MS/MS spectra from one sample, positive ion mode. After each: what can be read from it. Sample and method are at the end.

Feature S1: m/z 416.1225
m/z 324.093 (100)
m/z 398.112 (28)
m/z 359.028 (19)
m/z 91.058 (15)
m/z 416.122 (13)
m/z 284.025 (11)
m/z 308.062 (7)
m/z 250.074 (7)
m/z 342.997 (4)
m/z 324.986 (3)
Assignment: Unknown. Eluted at 9.2 min.

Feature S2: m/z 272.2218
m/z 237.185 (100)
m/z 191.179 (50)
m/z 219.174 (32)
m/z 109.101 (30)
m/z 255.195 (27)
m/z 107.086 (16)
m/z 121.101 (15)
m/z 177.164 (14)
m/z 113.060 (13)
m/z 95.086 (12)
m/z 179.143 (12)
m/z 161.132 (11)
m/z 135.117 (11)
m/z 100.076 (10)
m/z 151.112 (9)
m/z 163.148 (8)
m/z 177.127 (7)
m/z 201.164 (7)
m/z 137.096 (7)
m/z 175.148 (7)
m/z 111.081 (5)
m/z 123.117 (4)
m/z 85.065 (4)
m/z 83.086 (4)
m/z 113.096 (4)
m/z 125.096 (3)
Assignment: The ion is C15H30NO3+. Estimated probability 1.00. Eluted at 9.2 min.
Peak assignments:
  255.195 C15H27O3+
  237.185 C15H25O2+
  219.174 C15H23O+
  201.164 C15H21+
  191.179 C14H23+
  179.143 C12H19O+
  177.164 C13H21+
  177.127 C12H17O+
  175.148 C13H19+
  163.148 C12H19+
  161.132 C12H17+
  137.096 C9H13O+
  135.117 C10H15+
  123.117 C9H15+
  121.101 C9H13+
  113.060 C6H9O2+
  111.081 C7H11O+
  109.101 C8H13+
  107.086 C8H11+
  95.086 C7H11+
  85.065 C5H9O+
  83.086 C6H11+

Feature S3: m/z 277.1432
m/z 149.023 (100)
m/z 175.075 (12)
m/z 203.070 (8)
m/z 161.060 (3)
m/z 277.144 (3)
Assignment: Likely formula C16H20O4 ([M+H]+, ion C16H21O4+). Estimated probability 0.70. Eluted at 9.3 min.
Peak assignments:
  277.144 C16H21O4+ precursor
  203.070 C12H11O3+
  175.075 C11H11O2+
  149.023 C8H5O3+

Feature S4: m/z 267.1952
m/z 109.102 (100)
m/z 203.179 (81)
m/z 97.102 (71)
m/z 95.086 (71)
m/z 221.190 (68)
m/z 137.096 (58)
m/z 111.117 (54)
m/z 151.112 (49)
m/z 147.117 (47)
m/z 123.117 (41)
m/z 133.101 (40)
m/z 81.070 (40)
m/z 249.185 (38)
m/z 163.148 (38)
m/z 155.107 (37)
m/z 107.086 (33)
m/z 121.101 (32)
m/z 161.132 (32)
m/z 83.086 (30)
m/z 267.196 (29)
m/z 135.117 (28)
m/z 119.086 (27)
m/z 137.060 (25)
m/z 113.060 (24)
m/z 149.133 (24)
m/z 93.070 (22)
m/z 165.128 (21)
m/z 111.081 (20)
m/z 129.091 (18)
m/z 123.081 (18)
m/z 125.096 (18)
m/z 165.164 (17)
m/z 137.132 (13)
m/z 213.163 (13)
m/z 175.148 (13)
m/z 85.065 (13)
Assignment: The ion is C16H27O3+. Estimated probability 0.97. Eluted at 9.3 min.
Peak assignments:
  267.196 C16H27O3+ precursor
  249.185 C16H25O2+
  221.190 C15H25O+
  213.163 C16H21+
  203.179 C15H23+
  175.148 C13H19+
  165.164 C12H21+
  165.128 C11H17O+
  163.148 C12H19+
  161.132 C12H17+
  155.107 C9H15O2+
  151.112 C10H15O+
  149.133 C11H17+
  147.117 C11H15+
  137.132 C10H17+
  137.096 C9H13O+
  137.060 C8H9O2+
  135.117 C10H15+
  133.101 C10H13+
  129.091 C7H13O2+
  125.096 C8H13O+
  123.117 C9H15+
  123.081 C8H11O+
  121.101 C9H13+
  119.086 C9H11+
  113.060 C6H9O2+
  111.117 C8H15+
  111.081 C7H11O+
  109.102 C8H13+
  107.086 C8H11+
  97.102 C7H13+
  95.086 C7H11+
  93.070 C7H9+
  85.065 C5H9O+
  83.086 C6H11+
  81.070 C6H9+

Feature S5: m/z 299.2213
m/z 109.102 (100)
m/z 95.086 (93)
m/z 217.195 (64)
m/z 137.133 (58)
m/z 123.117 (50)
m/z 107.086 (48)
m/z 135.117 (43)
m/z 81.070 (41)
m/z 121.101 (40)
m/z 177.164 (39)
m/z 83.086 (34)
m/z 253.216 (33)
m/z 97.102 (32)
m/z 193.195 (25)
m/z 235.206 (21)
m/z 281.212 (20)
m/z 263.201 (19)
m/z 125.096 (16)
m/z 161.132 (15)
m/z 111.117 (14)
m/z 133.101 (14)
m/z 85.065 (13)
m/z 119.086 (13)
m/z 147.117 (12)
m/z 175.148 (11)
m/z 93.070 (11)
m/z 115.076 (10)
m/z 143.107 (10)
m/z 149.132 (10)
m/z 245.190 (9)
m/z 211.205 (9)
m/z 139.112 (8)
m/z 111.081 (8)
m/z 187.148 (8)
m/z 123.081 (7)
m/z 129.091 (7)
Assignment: Likely formula C17H30O4 ([M+H]+, ion C17H31O4+). Estimated probability 0.85. Eluted at 9.4 min.
Peak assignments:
  281.212 C17H29O3+
  263.201 C17H27O2+
  253.216 C16H29O2+
  245.190 C17H25O+
  235.206 C16H27O+
  217.195 C16H25+
  211.205 C14H27O+
  193.195 C14H25+
  187.148 C14H19+
  177.164 C13H21+
  161.132 C12H17+
  149.132 C11H17+
  147.117 C11H15+
  143.107 C8H15O2+
  139.112 C9H15O+
  137.133 C10H17+
  135.117 C10H15+
  133.101 C10H13+
  129.091 C7H13O2+
  125.096 C8H13O+
  123.117 C9H15+
  123.081 C8H11O+
  121.101 C9H13+
  119.086 C9H11+
  115.076 C6H11O2+
  111.117 C8H15+
  111.081 C7H11O+
  109.102 C8H13+
  107.086 C8H11+
  97.102 C7H13+
  95.086 C7H11+
  93.070 C7H9+
  85.065 C5H9O+
  83.086 C6H11+
  81.070 C6H9+

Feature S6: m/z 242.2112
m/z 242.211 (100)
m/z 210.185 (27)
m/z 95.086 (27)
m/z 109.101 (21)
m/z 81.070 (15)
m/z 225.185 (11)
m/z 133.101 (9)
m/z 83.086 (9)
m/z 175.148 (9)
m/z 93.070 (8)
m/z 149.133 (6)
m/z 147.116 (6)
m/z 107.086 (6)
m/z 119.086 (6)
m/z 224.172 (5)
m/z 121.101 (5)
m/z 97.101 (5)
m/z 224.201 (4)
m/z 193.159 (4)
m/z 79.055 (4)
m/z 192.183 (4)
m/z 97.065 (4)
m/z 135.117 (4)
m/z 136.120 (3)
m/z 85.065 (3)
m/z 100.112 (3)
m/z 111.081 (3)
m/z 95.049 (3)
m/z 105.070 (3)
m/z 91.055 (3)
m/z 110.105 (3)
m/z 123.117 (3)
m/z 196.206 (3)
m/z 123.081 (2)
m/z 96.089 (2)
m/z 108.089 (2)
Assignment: The ion is C14H28NO2+. Estimated probability 1.00. Eluted at 9.4 min.
Peak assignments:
  242.211 C14H28NO2+ precursor
  225.185 C14H25O2+
  224.201 C14H26NO+
  210.185 C13H24NO+
  196.206 C13H26N+
  193.159 C13H21O+
  175.148 C13H19+
  149.133 C11H17+
  147.116 C11H15+
  133.101 C10H13+
  123.117 C9H15+
  123.081 C8H11O+
  121.101 C9H13+
  119.086 C9H11+
  111.081 C7H11O+
  109.101 C8H13+
  107.086 C8H11+
  105.070 C8H9+
  100.112 C6H14N+
  97.101 C7H13+
  97.065 C6H9O+
  95.086 C7H11+
  95.049 C6H7O+
  93.070 C7H9+
  91.055 C7H7+
  85.065 C5H9O+
  83.086 C6H11+
  81.070 C6H9+
  79.055 C6H7+

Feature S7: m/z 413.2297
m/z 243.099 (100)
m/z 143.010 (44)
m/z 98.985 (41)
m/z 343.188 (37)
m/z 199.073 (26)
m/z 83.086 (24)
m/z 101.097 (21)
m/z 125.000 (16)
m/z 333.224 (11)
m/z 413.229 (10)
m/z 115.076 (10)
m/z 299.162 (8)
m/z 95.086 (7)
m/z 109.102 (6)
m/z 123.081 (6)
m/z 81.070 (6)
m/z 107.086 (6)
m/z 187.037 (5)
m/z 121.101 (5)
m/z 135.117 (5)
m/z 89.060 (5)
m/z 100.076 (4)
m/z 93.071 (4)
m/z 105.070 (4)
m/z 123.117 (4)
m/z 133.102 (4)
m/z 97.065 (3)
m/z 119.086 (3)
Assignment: Likely formula C18H37O8P ([M+H]+, ion C18H38O8P+). Class: Organic phosphoric acids and derivatives. Estimated probability 0.92. Eluted at 9.4 min.
Peak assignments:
  413.229 C18H38O8P+ precursor
  343.188 C14H32O7P+
  299.162 C12H28O6P+
  243.099 C8H20O6P+
  199.073 C6H16O5P+
  187.037 C4H12O6P+
  143.010 C2H8O5P+
  135.117 C10H15+
  125.000 C2H6O4P+
  123.081 C8H11O+
  121.101 C9H13+
  115.076 C6H11O2+
  109.102 C8H13+
  107.086 C8H11+
  101.097 C6H13O+
  98.985 H4O4P+
  95.086 C7H11+
  93.071 C7H9+
  89.060 C4H9O2+
  83.086 C6H11+
  81.070 C6H9+

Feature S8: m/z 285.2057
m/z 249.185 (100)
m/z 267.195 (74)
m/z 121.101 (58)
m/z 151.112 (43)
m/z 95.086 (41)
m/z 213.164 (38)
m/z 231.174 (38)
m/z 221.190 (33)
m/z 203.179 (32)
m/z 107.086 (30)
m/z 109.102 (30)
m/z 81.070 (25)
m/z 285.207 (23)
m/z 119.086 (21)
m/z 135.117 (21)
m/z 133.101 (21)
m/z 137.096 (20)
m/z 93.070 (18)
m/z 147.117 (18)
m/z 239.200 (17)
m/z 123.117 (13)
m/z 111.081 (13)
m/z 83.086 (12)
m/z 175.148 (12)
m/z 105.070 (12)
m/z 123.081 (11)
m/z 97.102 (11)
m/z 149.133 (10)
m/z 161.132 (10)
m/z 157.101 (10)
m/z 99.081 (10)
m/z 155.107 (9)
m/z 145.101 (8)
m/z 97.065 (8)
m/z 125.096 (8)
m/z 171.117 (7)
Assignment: The ion is C16H29O4+. Estimated probability 1.00. Eluted at 9.4 min.
Peak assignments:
  285.207 C16H29O4+ precursor
  249.185 C16H25O2+
  239.200 C15H27O2+
  231.174 C16H23O+
  221.190 C15H25O+
  213.164 C16H21+
  203.179 C15H23+
  175.148 C13H19+
  171.117 C13H15+
  155.107 C9H15O2+
  151.112 C10H15O+
  149.133 C11H17+
  147.117 C11H15+
  145.101 C11H13+
  137.096 C9H13O+
  135.117 C10H15+
  133.101 C10H13+
  125.096 C8H13O+
  123.117 C9H15+
  123.081 C8H11O+
  121.101 C9H13+
  119.086 C9H11+
  111.081 C7H11O+
  109.102 C8H13+
  107.086 C8H11+
  105.070 C8H9+
  99.081 C6H11O+
  97.102 C7H13+
  97.065 C6H9O+
  95.086 C7H11+
  93.070 C7H9+
  83.086 C6H11+
  81.070 C6H9+

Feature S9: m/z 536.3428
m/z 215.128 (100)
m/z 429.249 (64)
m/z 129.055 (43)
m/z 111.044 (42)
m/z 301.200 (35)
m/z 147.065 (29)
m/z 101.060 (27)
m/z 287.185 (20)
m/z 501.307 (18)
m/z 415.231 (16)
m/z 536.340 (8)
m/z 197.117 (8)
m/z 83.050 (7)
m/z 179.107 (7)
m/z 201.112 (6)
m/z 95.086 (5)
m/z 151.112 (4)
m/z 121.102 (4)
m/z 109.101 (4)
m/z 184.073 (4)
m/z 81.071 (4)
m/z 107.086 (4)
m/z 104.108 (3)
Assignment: Likely formula C26H46O10 ([M+NH4]+, ion C26H50NO10+). Estimated probability 0.96. Eluted at 9.4 min.
Peak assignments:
  536.340 C26H50NO10+ precursor
  501.307 C26H45O9+
  287.185 C15H27O5+
  215.128 C11H19O4+
  201.112 C10H17O4+
  197.117 C11H17O3+
  179.107 C11H15O2+
  151.112 C10H15O+
  147.065 C6H11O4+
  129.055 C6H9O3+
  121.102 C9H13+
  111.044 C6H7O2+
  109.101 C8H13+
  101.060 C5H9O2+
  95.086 C7H11+
  83.050 C5H7O+

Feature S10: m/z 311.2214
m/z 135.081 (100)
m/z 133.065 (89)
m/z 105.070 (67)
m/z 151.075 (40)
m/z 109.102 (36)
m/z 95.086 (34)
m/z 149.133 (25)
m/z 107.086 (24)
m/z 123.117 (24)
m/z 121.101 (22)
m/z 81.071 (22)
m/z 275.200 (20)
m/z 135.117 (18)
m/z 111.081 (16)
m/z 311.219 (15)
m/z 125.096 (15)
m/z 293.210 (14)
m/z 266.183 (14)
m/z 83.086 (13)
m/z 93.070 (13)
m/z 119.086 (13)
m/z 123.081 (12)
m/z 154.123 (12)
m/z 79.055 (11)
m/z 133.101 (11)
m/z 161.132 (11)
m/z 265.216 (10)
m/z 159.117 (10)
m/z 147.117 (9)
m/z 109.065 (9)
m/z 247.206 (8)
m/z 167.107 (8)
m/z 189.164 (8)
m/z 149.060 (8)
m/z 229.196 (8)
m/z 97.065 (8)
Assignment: The ion is C18H31O4+. Estimated probability 1.00. Eluted at 9.4 min.
Peak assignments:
  311.219 C18H31O4+ precursor
  275.200 C18H27O2+
  265.216 C17H29O2+
  247.206 C17H27O+
  229.196 C17H25+
  189.164 C14H21+
  167.107 C10H15O2+
  161.132 C12H17+
  159.117 C12H15+
  151.075 C9H11O2+
  149.133 C11H17+
  149.060 C9H9O2+
  147.117 C11H15+
  135.117 C10H15+
  135.081 C9H11O+
  133.101 C10H13+
  133.065 C9H9O+
  125.096 C8H13O+
  123.117 C9H15+
  123.081 C8H11O+
  121.101 C9H13+
  119.086 C9H11+
  111.081 C7H11O+
  109.102 C8H13+
  109.065 C7H9O+
  107.086 C8H11+
  105.070 C8H9+
  97.065 C6H9O+
  95.086 C7H11+
  93.070 C7H9+
  83.086 C6H11+
  81.071 C6H9+
  79.055 C6H7+

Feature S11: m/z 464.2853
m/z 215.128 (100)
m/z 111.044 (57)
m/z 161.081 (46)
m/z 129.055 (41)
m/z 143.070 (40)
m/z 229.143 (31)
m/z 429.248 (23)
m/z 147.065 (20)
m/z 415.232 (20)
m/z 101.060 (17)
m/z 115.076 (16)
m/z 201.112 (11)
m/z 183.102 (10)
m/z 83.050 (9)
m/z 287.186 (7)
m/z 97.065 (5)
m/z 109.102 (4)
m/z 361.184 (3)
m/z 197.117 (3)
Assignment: Likely formula C22H38O9 ([M+NH4]+, ion C22H42NO9+). Estimated probability 0.98. Eluted at 9.5 min.
Peak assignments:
  429.248 C22H37O8+
  415.232 C21H35O8+
  287.186 C15H27O5+
  229.143 C12H21O4+
  215.128 C11H19O4+
  201.112 C10H17O4+
  183.102 C10H15O3+
  161.081 C7H13O4+
  147.065 C6H11O4+
  143.070 C7H11O3+
  129.055 C6H9O3+
  115.076 C6H11O2+
  111.044 C6H7O2+
  109.102 C8H13+
  101.060 C5H9O2+
  97.065 C6H9O+
  83.050 C5H7O+

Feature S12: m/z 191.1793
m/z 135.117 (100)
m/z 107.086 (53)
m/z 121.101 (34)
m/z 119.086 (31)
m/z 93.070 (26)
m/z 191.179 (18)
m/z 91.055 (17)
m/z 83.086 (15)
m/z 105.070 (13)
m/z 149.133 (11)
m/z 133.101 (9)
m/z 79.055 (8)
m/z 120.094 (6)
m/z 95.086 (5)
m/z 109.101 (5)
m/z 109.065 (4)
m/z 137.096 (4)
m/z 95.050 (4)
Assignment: The ion is C14H23+. Possibly formed in the source. Estimated probability 1.00. Eluted at 9.6 min.
Peak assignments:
  191.179 C14H23+ precursor
  149.133 C11H17+
  135.117 C10H15+
  133.101 C10H13+
  121.101 C9H13+
  119.086 C9H11+
  109.101 C8H13+
  107.086 C8H11+
  105.070 C8H9+
  95.086 C7H11+
  93.070 C7H9+
  91.055 C7H7+
  83.086 C6H11+
  79.055 C6H7+

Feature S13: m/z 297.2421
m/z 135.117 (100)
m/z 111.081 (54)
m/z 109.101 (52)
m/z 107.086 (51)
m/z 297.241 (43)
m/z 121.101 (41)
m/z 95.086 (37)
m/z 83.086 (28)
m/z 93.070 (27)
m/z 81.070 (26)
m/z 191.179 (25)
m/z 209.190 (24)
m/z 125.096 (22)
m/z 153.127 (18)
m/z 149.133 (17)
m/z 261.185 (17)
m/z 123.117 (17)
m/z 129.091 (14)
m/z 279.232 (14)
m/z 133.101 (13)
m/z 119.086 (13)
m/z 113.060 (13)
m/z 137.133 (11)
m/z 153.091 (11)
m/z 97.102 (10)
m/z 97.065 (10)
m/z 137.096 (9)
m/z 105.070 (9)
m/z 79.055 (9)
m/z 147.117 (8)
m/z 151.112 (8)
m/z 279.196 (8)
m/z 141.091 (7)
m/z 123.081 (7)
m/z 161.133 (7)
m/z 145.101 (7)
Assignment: The ion is C18H33O3+. Estimated probability 1.00. Eluted at 9.6 min.
Peak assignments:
  297.241 C18H33O3+ precursor
  279.232 C18H31O2+
  209.190 C14H25O+
  191.179 C14H23+
  161.133 C12H17+
  153.127 C10H17O+
  153.091 C9H13O2+
  151.112 C10H15O+
  149.133 C11H17+
  147.117 C11H15+
  145.101 C11H13+
  141.091 C8H13O2+
  137.133 C10H17+
  137.096 C9H13O+
  135.117 C10H15+
  133.101 C10H13+
  129.091 C7H13O2+
  125.096 C8H13O+
  123.117 C9H15+
  123.081 C8H11O+
  121.101 C9H13+
  119.086 C9H11+
  113.060 C6H9O2+
  111.081 C7H11O+
  109.101 C8H13+
  107.086 C8H11+
  105.070 C8H9+
  97.102 C7H13+
  97.065 C6H9O+
  95.086 C7H11+
  93.070 C7H9+
  83.086 C6H11+
  81.070 C6H9+
  79.055 C6H7+

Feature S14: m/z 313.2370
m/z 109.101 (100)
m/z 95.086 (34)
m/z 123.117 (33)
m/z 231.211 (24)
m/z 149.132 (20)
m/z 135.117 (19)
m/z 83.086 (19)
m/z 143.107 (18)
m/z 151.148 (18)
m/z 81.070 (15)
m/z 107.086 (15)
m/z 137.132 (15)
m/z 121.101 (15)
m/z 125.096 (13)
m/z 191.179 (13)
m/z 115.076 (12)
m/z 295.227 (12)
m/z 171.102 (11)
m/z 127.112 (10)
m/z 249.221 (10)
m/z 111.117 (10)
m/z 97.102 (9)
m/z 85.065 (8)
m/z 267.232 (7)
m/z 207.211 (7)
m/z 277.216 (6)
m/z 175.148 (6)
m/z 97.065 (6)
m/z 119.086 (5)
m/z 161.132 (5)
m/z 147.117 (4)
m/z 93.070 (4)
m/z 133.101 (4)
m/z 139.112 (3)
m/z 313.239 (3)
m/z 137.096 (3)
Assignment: Level 3: related to the [M+H]+ ion of Nephrosteranic acid, CCCCCCCCCCCC1OC(=O)C(C)C1C(=O)O, with +CH2 (+14.0157 Da). So [M+H]+ of C18H32O4. The formula is firmer than the structure. Eluted at 9.6 min.
Peak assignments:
  313.239 C18H33O4+ precursor
  295.227 C18H31O3+
  277.216 C18H29O2+
  249.221 C17H29O+
  231.211 C17H27+
  207.211 C15H27+
  191.179 C14H23+
  161.132 C12H17+
  151.148 C11H19+
  149.132 C11H17+
  147.117 C11H15+
  137.132 C10H17+
  137.096 C9H13O+
  135.117 C10H15+
  133.101 C10H13+
  125.096 C8H13O+
  123.117 C9H15+
  121.101 C9H13+
  119.086 C9H11+
  111.117 C8H15+
  109.101 C8H13+
  107.086 C8H11+
  97.102 C7H13+
  97.065 C6H9O+
  95.086 C7H11+
  93.070 C7H9+
  83.086 C6H11+
  81.070 C6H9+

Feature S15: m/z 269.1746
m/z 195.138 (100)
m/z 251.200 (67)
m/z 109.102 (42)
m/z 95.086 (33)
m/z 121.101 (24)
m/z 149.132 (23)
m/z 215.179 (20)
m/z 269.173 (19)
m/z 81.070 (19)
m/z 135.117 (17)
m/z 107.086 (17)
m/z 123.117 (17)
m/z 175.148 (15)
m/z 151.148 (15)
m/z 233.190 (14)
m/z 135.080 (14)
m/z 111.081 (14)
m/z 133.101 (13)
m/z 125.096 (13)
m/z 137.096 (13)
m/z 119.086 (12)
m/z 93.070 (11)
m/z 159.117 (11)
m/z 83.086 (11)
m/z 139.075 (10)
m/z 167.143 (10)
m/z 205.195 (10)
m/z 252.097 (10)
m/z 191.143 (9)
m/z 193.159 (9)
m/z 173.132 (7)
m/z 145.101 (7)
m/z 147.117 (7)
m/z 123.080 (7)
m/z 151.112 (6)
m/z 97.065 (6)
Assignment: The ion is C15H25O4+. Estimated probability 0.99. Eluted at 9.8 min.
Peak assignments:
  269.173 C15H25O4+ precursor
  195.138 C12H19O2+
  193.159 C13H21O+
  191.143 C13H19O+
  175.148 C13H19+
  173.132 C13H17+
  167.143 C11H19O+
  159.117 C12H15+
  151.148 C11H19+
  151.112 C10H15O+
  149.132 C11H17+
  147.117 C11H15+
  145.101 C11H13+
  139.075 C8H11O2+
  137.096 C9H13O+
  135.117 C10H15+
  135.080 C9H11O+
  133.101 C10H13+
  125.096 C8H13O+
  123.117 C9H15+
  123.080 C8H11O+
  121.101 C9H13+
  119.086 C9H11+
  111.081 C7H11O+
  109.102 C8H13+
  107.086 C8H11+
  97.065 C6H9O+
  95.086 C7H11+
  93.070 C7H9+
  83.086 C6H11+
  81.070 C6H9+

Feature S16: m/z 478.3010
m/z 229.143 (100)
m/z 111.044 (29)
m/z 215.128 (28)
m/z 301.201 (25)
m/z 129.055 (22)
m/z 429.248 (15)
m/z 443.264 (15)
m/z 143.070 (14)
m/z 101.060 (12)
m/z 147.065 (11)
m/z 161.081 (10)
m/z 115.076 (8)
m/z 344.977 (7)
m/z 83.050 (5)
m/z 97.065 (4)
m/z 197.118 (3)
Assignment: Likely formula C23H40O9 ([M+NH4]+, ion C23H44NO9+). Estimated probability 0.99. Eluted at 9.8 min.
Peak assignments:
  443.264 C23H39O8+
  429.248 C22H37O8+
  301.201 C16H29O5+
  229.143 C12H21O4+
  215.128 C11H19O4+
  161.081 C7H13O4+
  147.065 C6H11O4+
  143.070 C7H11O3+
  129.055 C6H9O3+
  115.076 C6H11O2+
  111.044 C6H7O2+
  101.060 C5H9O2+
  83.050 C5H7O+

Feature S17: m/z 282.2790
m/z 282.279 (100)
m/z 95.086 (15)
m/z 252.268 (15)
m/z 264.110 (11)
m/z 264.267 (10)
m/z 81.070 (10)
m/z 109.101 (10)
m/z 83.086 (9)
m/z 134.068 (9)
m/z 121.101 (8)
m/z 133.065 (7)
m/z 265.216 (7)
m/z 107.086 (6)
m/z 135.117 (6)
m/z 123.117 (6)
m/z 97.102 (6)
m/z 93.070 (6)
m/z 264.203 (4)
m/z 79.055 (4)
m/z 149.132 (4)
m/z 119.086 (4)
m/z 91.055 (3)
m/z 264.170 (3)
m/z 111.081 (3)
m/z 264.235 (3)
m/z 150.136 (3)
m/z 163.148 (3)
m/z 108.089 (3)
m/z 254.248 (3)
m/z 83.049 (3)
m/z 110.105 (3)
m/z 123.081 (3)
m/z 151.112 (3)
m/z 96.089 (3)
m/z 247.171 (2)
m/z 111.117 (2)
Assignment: The ion is C18H36NO+. Estimated probability 0.99. Eluted at 9.8 min.
Peak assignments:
  282.279 C18H36NO+ precursor
  254.248 C16H32NO+
  252.268 C17H34N+
  151.112 C10H15O+
  149.132 C11H17+
  135.117 C10H15+
  123.117 C9H15+
  123.081 C8H11O+
  121.101 C9H13+
  119.086 C9H11+
  111.117 C8H15+
  111.081 C7H11O+
  109.101 C8H13+
  107.086 C8H11+
  97.102 C7H13+
  95.086 C7H11+
  93.070 C7H9+
  91.055 C7H7+
  83.086 C6H11+
  83.049 C5H7O+
  81.070 C6H9+
  79.055 C6H7+

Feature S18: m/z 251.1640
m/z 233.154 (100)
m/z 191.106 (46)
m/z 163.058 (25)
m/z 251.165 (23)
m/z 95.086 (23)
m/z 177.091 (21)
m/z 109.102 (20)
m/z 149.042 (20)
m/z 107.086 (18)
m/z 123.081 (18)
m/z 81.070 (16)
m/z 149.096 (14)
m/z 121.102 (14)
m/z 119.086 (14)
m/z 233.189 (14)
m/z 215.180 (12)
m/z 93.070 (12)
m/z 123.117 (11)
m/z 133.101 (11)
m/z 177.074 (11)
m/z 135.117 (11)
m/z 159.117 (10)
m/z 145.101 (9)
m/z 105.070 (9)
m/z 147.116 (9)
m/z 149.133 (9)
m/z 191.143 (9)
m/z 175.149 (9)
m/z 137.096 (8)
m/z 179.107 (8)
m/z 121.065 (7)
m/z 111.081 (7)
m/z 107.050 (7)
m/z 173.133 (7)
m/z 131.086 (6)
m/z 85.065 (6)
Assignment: Likely formula C15H22O3 ([M+H]+, ion C15H23O3+). Estimated probability 0.92. Eluted at 9.8 min.
Peak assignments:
  251.165 C15H23O3+ precursor
  233.154 C15H21O2+
  191.143 C13H19O+
  191.106 C12H15O2+
  179.107 C11H15O2+
  177.091 C11H13O2+
  175.149 C13H19+
  173.133 C13H17+
  159.117 C12H15+
  149.133 C11H17+
  149.096 C10H13O+
  147.116 C11H15+
  145.101 C11H13+
  137.096 C9H13O+
  135.117 C10H15+
  133.101 C10H13+
  131.086 C10H11+
  123.117 C9H15+
  123.081 C8H11O+
  121.102 C9H13+
  121.065 C8H9O+
  119.086 C9H11+
  111.081 C7H11O+
  109.102 C8H13+
  107.086 C8H11+
  107.050 C7H7O+
  105.070 C8H9+
  95.086 C7H11+
  93.070 C7H9+
  85.065 C5H9O+
  81.070 C6H9+

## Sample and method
Source given for the study: environmental samples
Instrument: Q Exactive
Study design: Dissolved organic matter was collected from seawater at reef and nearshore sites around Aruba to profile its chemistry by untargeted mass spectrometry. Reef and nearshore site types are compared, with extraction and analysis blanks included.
Sample: setting: nearshore; depth (m): 10; method: C18 reverse phase, Q Exactive; material: seawater dissolved organic matter; extract: solid phase extraction (PPL), methanol elution
Project: DOM samples from Aruba 2019
Keywords: dissolved organic matter
